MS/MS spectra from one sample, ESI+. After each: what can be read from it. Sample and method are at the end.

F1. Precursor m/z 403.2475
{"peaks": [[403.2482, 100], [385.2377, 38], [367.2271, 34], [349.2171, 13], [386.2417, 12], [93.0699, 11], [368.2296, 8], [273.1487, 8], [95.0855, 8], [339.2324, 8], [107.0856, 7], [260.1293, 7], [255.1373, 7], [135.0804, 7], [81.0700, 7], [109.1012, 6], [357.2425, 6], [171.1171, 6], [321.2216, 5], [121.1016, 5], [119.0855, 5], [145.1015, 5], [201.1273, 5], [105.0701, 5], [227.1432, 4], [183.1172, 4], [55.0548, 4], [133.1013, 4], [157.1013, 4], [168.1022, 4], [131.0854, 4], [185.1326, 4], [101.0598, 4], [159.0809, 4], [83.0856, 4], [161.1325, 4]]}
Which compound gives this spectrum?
Composition C24H35O5+; not identified further. Retention 212 s.
Peak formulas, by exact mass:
- 55.0548 C4H7+
- 81.0700 C6H9+
- 83.0856 C6H11+
- 93.0699 C7H9+
- 95.0855 C7H11+
- 101.0598 C5H9O2+
- 105.0701 C8H9+
- 107.0856 C8H11+
- 109.1012 C8H13+
- 119.0855 C9H11+
- 121.1016 C9H13+
- 131.0854 C10H11+
- 133.1013 C10H13+
- 135.0804 C9H11O+
- 145.1015 C11H13+
- 157.1013 C12H13+
- 159.0809 C11H11O+
- 161.1325 C12H17+
- 171.1171 C13H15+
- 183.1172 C14H15+
- 185.1326 C14H17+
- 201.1273 C14H17O+
- 227.1432 C16H19O+
- 255.1373 C17H19O2+
- 273.1487 C17H21O3+
- 321.2216 C23H29O+
- 339.2324 C23H31O2+
- 349.2171 C24H29O2+
- 357.2425 C23H33O3+
- 367.2271 C24H31O3+
- 385.2377 C24H33O4+
- 403.2482 precursor

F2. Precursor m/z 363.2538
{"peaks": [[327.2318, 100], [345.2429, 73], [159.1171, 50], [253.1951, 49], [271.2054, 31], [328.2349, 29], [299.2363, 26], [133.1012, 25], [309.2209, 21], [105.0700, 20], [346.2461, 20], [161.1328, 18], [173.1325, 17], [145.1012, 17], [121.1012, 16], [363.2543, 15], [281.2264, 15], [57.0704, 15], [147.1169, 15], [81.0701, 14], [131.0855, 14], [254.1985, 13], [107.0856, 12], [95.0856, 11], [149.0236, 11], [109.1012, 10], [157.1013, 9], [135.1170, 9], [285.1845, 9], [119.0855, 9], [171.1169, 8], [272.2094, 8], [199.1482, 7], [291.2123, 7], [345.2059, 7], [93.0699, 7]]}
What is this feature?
Ion C22H35O4+, likely [M+H]+ of C22H34O4; structure open. Retention 213 s.
Peak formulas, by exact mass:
- 57.0704 C4H9+
- 81.0701 C6H9+
- 93.0699 C7H9+
- 95.0856 C7H11+
- 105.0700 C8H9+
- 107.0856 C8H11+
- 109.1012 C8H13+
- 119.0855 C9H11+
- 121.1012 C9H13+
- 131.0855 C10H11+
- 133.1012 C10H13+
- 135.1170 C10H15+
- 145.1012 C11H13+
- 147.1169 C11H15+
- 149.0236 C8H5O3+
- 157.1013 C12H13+
- 159.1171 C12H15+
- 161.1328 C12H17+
- 171.1169 C13H15+
- 173.1325 C13H17+
- 199.1482 C15H19+
- 253.1951 C19H25+
- 271.2054 C19H27O+
- 281.2264 C21H29+
- 285.1845 C19H25O2+
- 291.2123 C22H27+
- 299.2363 C21H31O+
- 309.2209 C22H29O+
- 327.2318 C22H31O2+
- 345.2429 C22H33O3+
- 363.2543 precursor
Candidates, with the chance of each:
- Dinorhyocholic acid, CC(C(=O)O)C1CCC2C3C(O)C(O)C4CC(O)CCC4(C)C3CCC12C as [M+H-H2O]+, p=12%
- CC1C(=O)OC2CC3C4CCC5CC(O)C(O)CC5(C)C4CCC3(C)C21 as [M+H]+, p=9%
- CC(C(=O)O)C1CCC2C3CCC4CC(O)CCC4(C)C3C(=O)CC12C as [M+H]+, p=8%
- Dinoravicholic acid, CC(C(=O)O)C1C(O)CC2C3C(O)CC4CC(O)CCC4(C)C3CCC21C as [M+H-H2O]+, p=7%
- none of these, p=64%

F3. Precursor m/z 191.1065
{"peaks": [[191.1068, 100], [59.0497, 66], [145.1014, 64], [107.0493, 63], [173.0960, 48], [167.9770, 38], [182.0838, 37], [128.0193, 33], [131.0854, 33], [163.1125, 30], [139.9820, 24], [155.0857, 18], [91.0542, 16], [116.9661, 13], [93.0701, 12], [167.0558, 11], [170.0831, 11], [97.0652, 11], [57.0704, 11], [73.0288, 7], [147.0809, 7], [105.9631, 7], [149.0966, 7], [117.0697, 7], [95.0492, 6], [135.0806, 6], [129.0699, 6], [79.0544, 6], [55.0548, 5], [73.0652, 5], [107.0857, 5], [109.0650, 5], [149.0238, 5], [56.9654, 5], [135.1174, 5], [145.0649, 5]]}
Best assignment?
Composition C12H15O2+; not identified further. Retention 209 s.
Peak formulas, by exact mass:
- 55.0548 C4H7+
- 57.0704 C4H9+
- 59.0497 C3H7O+
- 73.0288 C3H5O2+
- 73.0652 C4H9O+
- 79.0544 C6H7+
- 91.0542 C7H7+
- 93.0701 C7H9+
- 95.0492 C6H7O+
- 97.0652 C6H9O+
- 107.0493 C7H7O+
- 107.0857 C8H11+
- 109.0650 C7H9O+
- 117.0697 C9H9+
- 129.0699 C10H9+
- 131.0854 C10H11+
- 135.0806 C9H11O+
- 135.1174 C10H15+
- 145.0649 C10H9O+
- 145.1014 C11H13+
- 147.0809 C10H11O+
- 149.0966 C10H13O+
- 155.0857 C12H11+
- 163.1125 C11H15O+
- 173.0960 C12H13O+
- 191.1068 precursor

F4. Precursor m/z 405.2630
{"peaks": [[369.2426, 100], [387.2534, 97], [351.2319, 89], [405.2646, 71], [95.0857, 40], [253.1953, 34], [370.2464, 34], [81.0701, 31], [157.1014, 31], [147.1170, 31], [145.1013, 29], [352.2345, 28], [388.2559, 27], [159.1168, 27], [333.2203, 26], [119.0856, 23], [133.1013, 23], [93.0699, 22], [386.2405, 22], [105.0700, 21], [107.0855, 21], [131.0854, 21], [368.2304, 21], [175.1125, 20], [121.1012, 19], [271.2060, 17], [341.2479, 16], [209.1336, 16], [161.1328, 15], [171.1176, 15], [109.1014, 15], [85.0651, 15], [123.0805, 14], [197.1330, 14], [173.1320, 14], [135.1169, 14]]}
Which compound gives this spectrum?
Ion C24H37O5+, likely [M+H]+ of C24H36O5; structure open. Retention 210 s.
Peak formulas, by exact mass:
- 81.0701 C6H9+
- 85.0651 C5H9O+
- 93.0699 C7H9+
- 95.0857 C7H11+
- 105.0700 C8H9+
- 107.0855 C8H11+
- 109.1014 C8H13+
- 119.0856 C9H11+
- 121.1012 C9H13+
- 123.0805 C8H11O+
- 131.0854 C10H11+
- 133.1013 C10H13+
- 135.1169 C10H15+
- 145.1013 C11H13+
- 147.1170 C11H15+
- 157.1014 C12H13+
- 159.1168 C12H15+
- 161.1328 C12H17+
- 171.1176 C13H15+
- 173.1320 C13H17+
- 175.1125 C12H15O+
- 197.1330 C15H17+
- 209.1336 C16H17+
- 253.1953 C19H25+
- 271.2060 C19H27O+
- 333.2203 C24H29O+
- 341.2479 C23H33O2+
- 351.2319 C24H31O2+
- 369.2426 C24H33O3+
- 387.2534 C24H35O4+
- 405.2646 precursor

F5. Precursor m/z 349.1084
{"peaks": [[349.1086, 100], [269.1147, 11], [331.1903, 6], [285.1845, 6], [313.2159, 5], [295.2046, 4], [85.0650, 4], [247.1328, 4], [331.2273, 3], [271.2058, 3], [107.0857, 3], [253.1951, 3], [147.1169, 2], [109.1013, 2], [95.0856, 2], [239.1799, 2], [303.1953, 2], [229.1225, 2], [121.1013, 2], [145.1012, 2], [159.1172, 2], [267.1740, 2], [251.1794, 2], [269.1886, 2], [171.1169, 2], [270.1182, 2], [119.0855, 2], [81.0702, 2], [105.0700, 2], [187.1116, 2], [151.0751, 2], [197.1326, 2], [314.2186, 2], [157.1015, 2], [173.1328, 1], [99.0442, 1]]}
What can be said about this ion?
Ion C16H22NaO5S+, likely [M+Na]+ of C16H22O5S; structure open. Retention 213 s.
Peak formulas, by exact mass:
- 81.0702 C6H9+
- 85.0650 C5H9O+
- 95.0856 C7H11+
- 99.0442 C5H7O2+
- 105.0700 C8H9+
- 107.0857 C8H11+
- 109.1013 C8H13+
- 119.0855 C9H11+
- 121.1013 C9H13+
- 145.1012 C11H13+
- 147.1169 C11H15+
- 151.0751 C9H11O2+
- 157.1015 C12H13+
- 159.1172 C12H15+
- 171.1169 C13H15+
- 173.1328 C13H17+
- 187.1116 C13H15O+
- 247.1328 C15H19O3+
- 269.1147 C15H18NaO3+
- 349.1086 precursor

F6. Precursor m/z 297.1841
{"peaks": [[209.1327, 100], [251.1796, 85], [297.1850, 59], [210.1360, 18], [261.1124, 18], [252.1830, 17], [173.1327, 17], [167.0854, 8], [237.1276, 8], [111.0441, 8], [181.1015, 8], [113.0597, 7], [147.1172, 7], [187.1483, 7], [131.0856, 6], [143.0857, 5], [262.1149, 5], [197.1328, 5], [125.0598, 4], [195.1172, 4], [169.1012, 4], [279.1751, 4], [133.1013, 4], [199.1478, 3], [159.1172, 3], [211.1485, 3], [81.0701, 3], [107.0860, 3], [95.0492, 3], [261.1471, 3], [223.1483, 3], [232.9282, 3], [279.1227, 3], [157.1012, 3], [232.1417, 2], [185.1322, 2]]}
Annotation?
Ion C20H25O2+, likely [M+H]+ of C20H24O2; structure open. Retention 212 s.
Peak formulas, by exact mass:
- 111.0441 C6H7O2+
- 113.0597 C6H9O2+
- 125.0598 C7H9O2+
- 131.0856 C10H11+
- 143.0857 C11H11+
- 147.1172 C11H15+
- 167.0854 C13H11+
- 169.1012 C13H13+
- 173.1327 C13H17+
- 181.1015 C14H13+
- 187.1483 C14H19+
- 195.1172 C15H15+
- 197.1328 C15H17+
- 209.1327 C16H17+
- 237.1276 C17H17O+
- 251.1796 C19H23+
- 279.1751 C20H23O+
- 297.1850 precursor
Candidates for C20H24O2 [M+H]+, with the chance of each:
- CC(C)c1ccc2c(c1)CCC1C3=C(CCC21C)C(=O)OC3, p=44%
- none of these, p=56%

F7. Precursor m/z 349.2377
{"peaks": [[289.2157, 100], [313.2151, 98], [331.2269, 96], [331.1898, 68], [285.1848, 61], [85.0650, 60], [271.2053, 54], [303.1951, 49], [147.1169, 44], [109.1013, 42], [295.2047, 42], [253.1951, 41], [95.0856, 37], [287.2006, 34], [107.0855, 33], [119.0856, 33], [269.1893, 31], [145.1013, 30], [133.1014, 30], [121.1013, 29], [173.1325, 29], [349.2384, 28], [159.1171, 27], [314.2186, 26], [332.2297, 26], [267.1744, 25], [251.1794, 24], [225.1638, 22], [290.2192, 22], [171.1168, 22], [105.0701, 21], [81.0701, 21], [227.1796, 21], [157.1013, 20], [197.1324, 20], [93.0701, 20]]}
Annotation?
Ion C21H33O4+, likely [M+H]+ of C21H32O4; structure open. Retention 209 s.
Peak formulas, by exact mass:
- 81.0701 C6H9+
- 85.0650 C5H9O+
- 93.0701 C7H9+
- 95.0856 C7H11+
- 105.0701 C8H9+
- 107.0855 C8H11+
- 109.1013 C8H13+
- 119.0856 C9H11+
- 121.1013 C9H13+
- 133.1014 C10H13+
- 145.1013 C11H13+
- 147.1169 C11H15+
- 157.1013 C12H13+
- 159.1171 C12H15+
- 171.1168 C13H15+
- 173.1325 C13H17+
- 227.1796 C17H23+
- 251.1794 C19H23+
- 253.1951 C19H25+
- 267.1744 C19H23O+
- 269.1893 C19H25O+
- 271.2053 C19H27O+
- 285.1848 C19H25O2+
- 287.2006 C19H27O2+
- 289.2157 C19H29O2+
- 295.2047 C21H27O+
- 303.1951 C19H27O3+
- 313.2151 C21H29O2+
- 331.2269 C21H31O3+
- 349.2384 precursor
Candidates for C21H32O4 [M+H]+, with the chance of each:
- CC(=O)C1(O)CCC2C3CCC4CC(O)CCC4(C)C3C(=O)CC21C, p=35%
- CC(=O)C1CCC2C3CCC4CC(O)C(O)CC4(C)C3C(=O)CC12C, p=9%
- Alfadolone, CC12CC(=O)C3C(CCC4CC(O)CCC43C)C1CCC2C(=O)CO, p=8%
- CC(=O)C1CCC2C3CCC4CC(=O)C(O)(O)CC4(C)C3CCC12C, p=4%
- CC(=O)C1CCC2C3CCC4CC5(O)CCC4(C)C3(O5)C(O)CC12C, p=3%
- none of these, p=41%

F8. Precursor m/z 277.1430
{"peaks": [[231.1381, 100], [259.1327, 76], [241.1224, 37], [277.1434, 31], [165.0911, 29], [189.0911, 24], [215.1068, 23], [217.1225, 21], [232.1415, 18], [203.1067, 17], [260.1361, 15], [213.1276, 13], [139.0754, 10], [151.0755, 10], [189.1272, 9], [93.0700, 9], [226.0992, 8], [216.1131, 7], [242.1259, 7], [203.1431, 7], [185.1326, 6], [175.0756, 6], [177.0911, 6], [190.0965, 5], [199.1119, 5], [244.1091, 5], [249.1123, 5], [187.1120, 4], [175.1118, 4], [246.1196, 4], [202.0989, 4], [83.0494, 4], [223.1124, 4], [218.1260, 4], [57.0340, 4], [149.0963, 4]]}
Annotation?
Ion C16H21O4+, likely [M+H]+ of C16H20O4; structure open. Retention 214 s.
Peak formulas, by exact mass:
- 93.0700 C7H9+
- 139.0754 C8H11O2+
- 151.0755 C9H11O2+
- 165.0911 C10H13O2+
- 175.0756 C11H11O2+
- 175.1118 C12H15O+
- 177.0911 C11H13O2+
- 185.1326 C14H17+
- 187.1120 C13H15O+
- 189.0911 C12H13O2+
- 189.1272 C13H17O+
- 199.1119 C14H15O+
- 203.1067 C13H15O2+
- 203.1431 C14H19O+
- 213.1276 C15H17O+
- 215.1068 C14H15O2+
- 217.1225 C14H17O2+
- 231.1381 C15H19O2+
- 241.1224 C16H17O2+
- 249.1123 C14H17O4+
- 259.1327 C16H19O3+
- 277.1434 precursor
Candidates, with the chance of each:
- CC1=C(C)C(=O)C(CCC2(C)CCC(=O)O2)=C(C)C1=O as [M+H]+, p=21%
- CC(=CCC1=C(C)C(=O)C(C)=C(C)C1=O)CCC(=O)O as [M+H]+, p=16%
- Tocopheronic acid, CC1=C(C)C(=O)C(CCC(C)(O)CCC(=O)O)=C(C)C1=O as [M+H-H2O]+, p=7%
- none of these, p=56%

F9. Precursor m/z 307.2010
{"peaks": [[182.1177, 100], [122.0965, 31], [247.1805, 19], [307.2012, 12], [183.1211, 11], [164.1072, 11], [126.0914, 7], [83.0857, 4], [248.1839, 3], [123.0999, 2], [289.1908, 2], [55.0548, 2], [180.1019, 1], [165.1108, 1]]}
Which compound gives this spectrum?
Best ion formula, uncertain: C17H27N2O3+. Retention 210 s.
Peak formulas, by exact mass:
- 83.0857 C6H11+
- 122.0965 C8H12N+
- 126.0914 C7H12NO+
- 164.1072 C10H14NO+
- 182.1177 C10H16NO2+
- 247.1805 C15H23N2O+
- 307.2012 precursor

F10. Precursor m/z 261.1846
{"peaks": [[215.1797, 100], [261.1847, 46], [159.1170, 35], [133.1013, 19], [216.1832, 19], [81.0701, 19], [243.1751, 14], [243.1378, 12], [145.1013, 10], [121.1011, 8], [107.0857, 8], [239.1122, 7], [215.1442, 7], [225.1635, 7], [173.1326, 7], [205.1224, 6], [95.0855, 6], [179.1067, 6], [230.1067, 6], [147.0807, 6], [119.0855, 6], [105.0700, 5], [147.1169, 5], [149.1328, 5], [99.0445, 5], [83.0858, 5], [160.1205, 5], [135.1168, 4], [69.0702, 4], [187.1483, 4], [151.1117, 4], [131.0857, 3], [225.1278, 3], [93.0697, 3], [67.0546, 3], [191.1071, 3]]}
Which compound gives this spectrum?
Composition C17H25O2+; not identified further. Retention 211 s.
Peak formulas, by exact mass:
- 69.0702 C5H9+
- 81.0701 C6H9+
- 83.0858 C6H11+
- 95.0855 C7H11+
- 99.0445 C5H7O2+
- 105.0700 C8H9+
- 107.0857 C8H11+
- 119.0855 C9H11+
- 121.1011 C9H13+
- 133.1013 C10H13+
- 135.1168 C10H15+
- 145.1013 C11H13+
- 147.0807 C10H11O+
- 147.1169 C11H15+
- 149.1328 C11H17+
- 159.1170 C12H15+
- 173.1326 C13H17+
- 179.1067 C11H15O2+
- 205.1224 C13H17O2+
- 215.1442 C15H19O+
- 215.1797 C16H23+
- 225.1635 C17H21+
- 243.1751 C17H23O+
- 261.1847 precursor

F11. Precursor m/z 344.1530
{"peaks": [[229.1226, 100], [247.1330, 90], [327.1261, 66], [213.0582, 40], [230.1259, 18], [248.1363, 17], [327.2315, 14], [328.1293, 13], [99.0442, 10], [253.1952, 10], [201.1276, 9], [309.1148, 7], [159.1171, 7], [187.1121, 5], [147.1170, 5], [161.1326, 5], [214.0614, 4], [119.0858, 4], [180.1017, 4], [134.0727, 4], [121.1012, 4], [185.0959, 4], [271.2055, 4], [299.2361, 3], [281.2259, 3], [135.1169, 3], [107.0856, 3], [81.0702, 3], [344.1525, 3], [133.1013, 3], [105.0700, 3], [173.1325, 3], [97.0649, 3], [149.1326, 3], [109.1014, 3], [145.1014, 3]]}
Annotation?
Ion C16H26NO5S+, likely [M+NH4]+ of C16H22O5S; structure open. Retention 212 s.
Peak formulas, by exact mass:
- 99.0442 C5H7O2+
- 119.0858 C9H11+
- 147.1170 C11H15+
- 159.1171 C12H15+
- 161.1326 C12H17+
- 180.1017 C10H14NO2+
- 187.1121 C13H15O+
- 201.1276 C14H17O+
- 213.0582 C10H13O3S+
- 229.1226 C15H17O2+
- 247.1330 C15H19O3+
- 309.1148 C16H21O4S+
- 327.1261 C16H23O5S+
- 344.1525 precursor

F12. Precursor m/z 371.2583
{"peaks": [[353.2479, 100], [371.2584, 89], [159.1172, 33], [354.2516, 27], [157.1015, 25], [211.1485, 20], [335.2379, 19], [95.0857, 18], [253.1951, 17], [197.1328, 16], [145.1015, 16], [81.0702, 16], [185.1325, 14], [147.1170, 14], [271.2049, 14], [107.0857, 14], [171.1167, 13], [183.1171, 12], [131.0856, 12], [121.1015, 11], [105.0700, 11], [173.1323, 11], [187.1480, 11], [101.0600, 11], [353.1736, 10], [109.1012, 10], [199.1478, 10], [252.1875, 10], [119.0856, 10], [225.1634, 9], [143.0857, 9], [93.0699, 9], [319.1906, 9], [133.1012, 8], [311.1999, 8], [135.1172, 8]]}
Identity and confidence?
Composition C24H35O3+; not identified further. Retention 207 s.
Peak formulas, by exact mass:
- 81.0702 C6H9+
- 93.0699 C7H9+
- 95.0857 C7H11+
- 101.0600 C5H9O2+
- 105.0700 C8H9+
- 107.0857 C8H11+
- 109.1012 C8H13+
- 119.0856 C9H11+
- 121.1015 C9H13+
- 131.0856 C10H11+
- 133.1012 C10H13+
- 135.1172 C10H15+
- 143.0857 C11H11+
- 145.1015 C11H13+
- 147.1170 C11H15+
- 157.1015 C12H13+
- 159.1172 C12H15+
- 171.1167 C13H15+
- 173.1323 C13H17+
- 183.1171 C14H15+
- 185.1325 C14H17+
- 187.1480 C14H19+
- 197.1328 C15H17+
- 199.1478 C15H19+
- 211.1485 C16H19+
- 225.1634 C17H21+
- 252.1875 C19H24+•
- 253.1951 C19H25+
- 271.2049 C19H27O+
- 311.1999 C21H27O2+
- 335.2379 C24H31O+
- 353.2479 C24H33O2+
- 371.2584 precursor

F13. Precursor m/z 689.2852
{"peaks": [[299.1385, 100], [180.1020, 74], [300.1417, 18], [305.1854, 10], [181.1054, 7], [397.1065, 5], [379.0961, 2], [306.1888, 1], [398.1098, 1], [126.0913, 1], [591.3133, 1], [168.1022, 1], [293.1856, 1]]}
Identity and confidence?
No annotation. Retention 217 s.

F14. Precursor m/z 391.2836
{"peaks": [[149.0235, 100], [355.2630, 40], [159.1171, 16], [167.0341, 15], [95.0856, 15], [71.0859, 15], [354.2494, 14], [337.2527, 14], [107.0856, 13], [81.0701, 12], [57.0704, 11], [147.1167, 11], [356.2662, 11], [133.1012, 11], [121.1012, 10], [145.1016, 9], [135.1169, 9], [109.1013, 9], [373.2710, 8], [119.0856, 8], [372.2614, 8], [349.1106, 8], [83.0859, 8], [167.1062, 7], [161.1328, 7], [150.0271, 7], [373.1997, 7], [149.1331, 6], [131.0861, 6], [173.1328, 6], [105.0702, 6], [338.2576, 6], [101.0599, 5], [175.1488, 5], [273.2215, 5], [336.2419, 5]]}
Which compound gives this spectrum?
Composition C24H39O4+; not identified further. Retention 212 s.
Peak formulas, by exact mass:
- 57.0704 C4H9+
- 71.0859 C5H11+
- 81.0701 C6H9+
- 83.0859 C6H11+
- 95.0856 C7H11+
- 101.0599 C5H9O2+
- 105.0702 C8H9+
- 107.0856 C8H11+
- 109.1013 C8H13+
- 119.0856 C9H11+
- 121.1012 C9H13+
- 131.0861 C10H11+
- 133.1012 C10H13+
- 135.1169 C10H15+
- 145.1016 C11H13+
- 147.1167 C11H15+
- 149.0235 C8H5O3+
- 149.1331 C11H17+
- 159.1171 C12H15+
- 161.1328 C12H17+
- 167.0341 C8H7O4+
- 167.1062 C10H15O2+
- 173.1328 C13H17+
- 175.1488 C13H19+
- 273.2215 C19H29O+
- 337.2527 C24H33O+
- 355.2630 C24H35O2+

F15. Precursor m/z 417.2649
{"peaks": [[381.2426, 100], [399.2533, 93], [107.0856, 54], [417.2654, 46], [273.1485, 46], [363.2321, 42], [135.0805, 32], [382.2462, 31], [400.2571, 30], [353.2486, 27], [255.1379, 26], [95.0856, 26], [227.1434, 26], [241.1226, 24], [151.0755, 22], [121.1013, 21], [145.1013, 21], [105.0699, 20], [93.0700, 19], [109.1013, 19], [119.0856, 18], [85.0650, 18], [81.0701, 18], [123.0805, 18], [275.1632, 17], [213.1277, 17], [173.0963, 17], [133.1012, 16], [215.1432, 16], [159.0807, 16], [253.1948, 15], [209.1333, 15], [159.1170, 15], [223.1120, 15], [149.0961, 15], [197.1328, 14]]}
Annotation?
Composition C25H37O5+; not identified further. Retention 213 s.
Peak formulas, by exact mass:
- 81.0701 C6H9+
- 85.0650 C5H9O+
- 93.0700 C7H9+
- 95.0856 C7H11+
- 105.0699 C8H9+
- 107.0856 C8H11+
- 109.1013 C8H13+
- 119.0856 C9H11+
- 121.1013 C9H13+
- 123.0805 C8H11O+
- 133.1012 C10H13+
- 135.0805 C9H11O+
- 145.1013 C11H13+
- 149.0961 C10H13O+
- 151.0755 C9H11O2+
- 159.0807 C11H11O+
- 159.1170 C12H15+
- 173.0963 C12H13O+
- 197.1328 C15H17+
- 209.1333 C16H17+
- 213.1277 C15H17O+
- 215.1432 C15H19O+
- 223.1120 C16H15O+
- 227.1434 C16H19O+
- 241.1226 C16H17O2+
- 253.1948 C19H25+
- 255.1379 C17H19O2+
- 273.1485 C17H21O3+
- 275.1632 C17H23O3+
- 353.2486 C24H33O2+
- 363.2321 C25H31O2+
- 381.2426 C25H33O3+
- 399.2533 C25H35O4+
- 417.2654 precursor

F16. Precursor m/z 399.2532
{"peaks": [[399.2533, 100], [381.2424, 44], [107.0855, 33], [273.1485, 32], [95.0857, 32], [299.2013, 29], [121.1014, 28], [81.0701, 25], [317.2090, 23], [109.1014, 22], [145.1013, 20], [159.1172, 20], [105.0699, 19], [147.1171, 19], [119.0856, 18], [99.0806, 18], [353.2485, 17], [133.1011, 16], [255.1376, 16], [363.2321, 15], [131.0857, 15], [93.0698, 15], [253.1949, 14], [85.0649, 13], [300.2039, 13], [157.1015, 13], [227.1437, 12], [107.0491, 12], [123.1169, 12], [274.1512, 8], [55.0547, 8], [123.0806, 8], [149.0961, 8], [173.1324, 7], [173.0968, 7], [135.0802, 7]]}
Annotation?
Composition C25H35O4+; not identified further. Retention 216 s.
Peak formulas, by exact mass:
- 55.0547 C4H7+
- 81.0701 C6H9+
- 85.0649 C5H9O+
- 93.0698 C7H9+
- 95.0857 C7H11+
- 99.0806 C6H11O+
- 105.0699 C8H9+
- 107.0491 C7H7O+
- 107.0855 C8H11+
- 109.1014 C8H13+
- 119.0856 C9H11+
- 121.1014 C9H13+
- 123.0806 C8H11O+
- 123.1169 C9H15+
- 131.0857 C10H11+
- 133.1011 C10H13+
- 135.0802 C9H11O+
- 145.1013 C11H13+
- 147.1171 C11H15+
- 149.0961 C10H13O+
- 157.1015 C12H13+
- 159.1172 C12H15+
- 173.0968 C12H13O+
- 173.1324 C13H17+
- 227.1437 C16H19O+
- 253.1949 C19H25+
- 255.1376 C17H19O2+
- 273.1485 C17H21O3+
- 299.2013 C20H27O2+
- 353.2485 C24H33O2+
- 363.2321 C25H31O2+
- 381.2424 C25H33O3+
- 399.2533 precursor

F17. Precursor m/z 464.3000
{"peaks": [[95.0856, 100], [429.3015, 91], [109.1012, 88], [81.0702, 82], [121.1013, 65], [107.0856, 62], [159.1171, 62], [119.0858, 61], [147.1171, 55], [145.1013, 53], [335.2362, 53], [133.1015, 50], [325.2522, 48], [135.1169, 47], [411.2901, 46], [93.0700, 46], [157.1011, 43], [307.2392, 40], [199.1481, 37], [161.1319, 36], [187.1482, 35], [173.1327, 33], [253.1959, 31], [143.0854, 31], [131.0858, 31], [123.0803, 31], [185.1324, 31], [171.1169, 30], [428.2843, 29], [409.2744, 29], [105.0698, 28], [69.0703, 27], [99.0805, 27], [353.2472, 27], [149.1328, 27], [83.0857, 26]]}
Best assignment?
Composition C26H42NO6+; not identified further. Retention 217 s.
Peak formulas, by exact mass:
- 69.0703 C5H9+
- 81.0702 C6H9+
- 83.0857 C6H11+
- 93.0700 C7H9+
- 95.0856 C7H11+
- 99.0805 C6H11O+
- 105.0698 C8H9+
- 107.0856 C8H11+
- 109.1012 C8H13+
- 119.0858 C9H11+
- 121.1013 C9H13+
- 123.0803 C8H11O+
- 131.0858 C10H11+
- 133.1015 C10H13+
- 135.1169 C10H15+
- 143.0854 C11H11+
- 145.1013 C11H13+
- 147.1171 C11H15+
- 149.1328 C11H17+
- 157.1011 C12H13+
- 159.1171 C12H15+
- 161.1319 C12H17+
- 171.1169 C13H15+
- 173.1327 C13H17+
- 185.1324 C14H17+
- 187.1482 C14H19+
- 199.1481 C15H19+
- 253.1959 C19H25+
- 325.2522 C23H33O+
- 335.2362 C24H31O+
- 353.2472 C24H33O2+

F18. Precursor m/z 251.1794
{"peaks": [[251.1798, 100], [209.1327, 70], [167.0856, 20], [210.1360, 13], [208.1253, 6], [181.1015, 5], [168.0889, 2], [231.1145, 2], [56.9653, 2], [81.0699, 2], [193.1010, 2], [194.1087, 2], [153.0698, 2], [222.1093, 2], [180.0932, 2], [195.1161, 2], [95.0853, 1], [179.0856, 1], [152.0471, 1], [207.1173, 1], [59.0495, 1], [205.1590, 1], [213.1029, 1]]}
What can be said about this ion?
Composition C19H23+; not identified further. Retention 211 s.
Peak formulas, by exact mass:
- 167.0856 C13H11+
- 181.1015 C14H13+
- 209.1327 C16H17+
- 251.1798 precursor

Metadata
Species: Rattus norvegicus
MS platform: Q Exactive
Sample: material: feces
Dataset: ONR RatStudy
